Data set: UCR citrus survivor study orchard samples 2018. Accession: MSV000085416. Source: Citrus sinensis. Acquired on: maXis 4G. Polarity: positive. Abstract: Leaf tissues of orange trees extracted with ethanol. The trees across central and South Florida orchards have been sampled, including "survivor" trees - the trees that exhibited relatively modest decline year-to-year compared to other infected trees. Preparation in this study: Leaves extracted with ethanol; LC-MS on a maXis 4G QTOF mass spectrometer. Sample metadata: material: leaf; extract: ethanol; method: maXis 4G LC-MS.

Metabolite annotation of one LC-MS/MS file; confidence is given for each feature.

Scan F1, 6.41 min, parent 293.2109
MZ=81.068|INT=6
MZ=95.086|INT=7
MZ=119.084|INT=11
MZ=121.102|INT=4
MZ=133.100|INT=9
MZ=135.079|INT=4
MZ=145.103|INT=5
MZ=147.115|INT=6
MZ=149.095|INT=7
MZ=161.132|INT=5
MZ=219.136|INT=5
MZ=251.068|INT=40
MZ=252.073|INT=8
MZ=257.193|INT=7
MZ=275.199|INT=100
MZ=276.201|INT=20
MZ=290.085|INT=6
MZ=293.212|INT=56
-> Ion C18H29O3+, likely [M+H]+ of C18H28O3; structure open.
Assigned peaks: m/z 81.068 C6H9+; m/z 95.086 C7H11+; m/z 119.084 C9H11+; m/z 121.102 C9H13+; m/z 133.100 C10H13+; m/z 135.079 C9H11O+; m/z 147.115 C11H15+; m/z 149.095 C10H13O+; m/z 161.132 C12H17+; m/z 219.136 C14H19O2+ loss of C4H10O; m/z 275.199 C18H27O2+ loss of H2O; m/z 293.212 C18H29O3+ precursor

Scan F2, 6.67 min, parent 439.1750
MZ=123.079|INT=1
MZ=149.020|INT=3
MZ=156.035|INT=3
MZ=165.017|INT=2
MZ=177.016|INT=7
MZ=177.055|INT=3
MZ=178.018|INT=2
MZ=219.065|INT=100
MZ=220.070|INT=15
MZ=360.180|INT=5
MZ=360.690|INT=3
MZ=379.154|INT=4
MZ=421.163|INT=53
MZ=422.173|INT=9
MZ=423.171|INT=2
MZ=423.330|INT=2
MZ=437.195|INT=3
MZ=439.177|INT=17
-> Ion C25H27O7+, likely [M+H]+ of C25H26O7; structure open.
Assigned peaks: m/z 177.016 C9H5O4+; m/z 219.065 C12H11O4+; m/z 379.154 C23H23O5+ loss of C2H4O2; m/z 421.163 C25H25O6+ loss of H2O; m/z 439.177 C25H27O7+ precursor

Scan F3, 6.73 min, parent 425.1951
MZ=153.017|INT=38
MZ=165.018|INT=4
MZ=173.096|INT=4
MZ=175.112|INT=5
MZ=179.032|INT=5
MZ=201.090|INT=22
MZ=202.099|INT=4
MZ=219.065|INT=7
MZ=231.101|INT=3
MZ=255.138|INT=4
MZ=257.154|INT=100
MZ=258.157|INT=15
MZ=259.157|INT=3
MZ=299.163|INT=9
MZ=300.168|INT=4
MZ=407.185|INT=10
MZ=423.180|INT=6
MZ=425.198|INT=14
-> Ion C25H29O6+, likely [M+H]+ of C25H28O6; structure open.
Ranked candidates for C25H28O6 [M+H]+: Sigmoidin A, CC(C)=CCc1cc(C2CC(=O)c3c(O)cc(O)cc3O2)c(CC=C(C)C)c(O)c1O: 0.27; C=C(C)CCc1cc(C=CC(=O)c2c(O)cc(O)cc2O)c(CCC(=C)C)c(O)c1O: 0.08; not listed: 0.65
Assigned peaks: m/z 153.017 C7H5O4+; m/z 165.018 C8H5O4+; m/z 173.096 C12H13O+; m/z 175.112 C12H15O+; m/z 179.032 C9H7O4+; m/z 201.090 C13H13O2+; m/z 219.065 C12H11O4+; m/z 255.138 C17H19O2+; m/z 257.154 C17H21O2+; m/z 299.163 C19H23O3+; m/z 407.185 C25H27O5+ loss of H2O; m/z 425.198 C25H29O6+ precursor
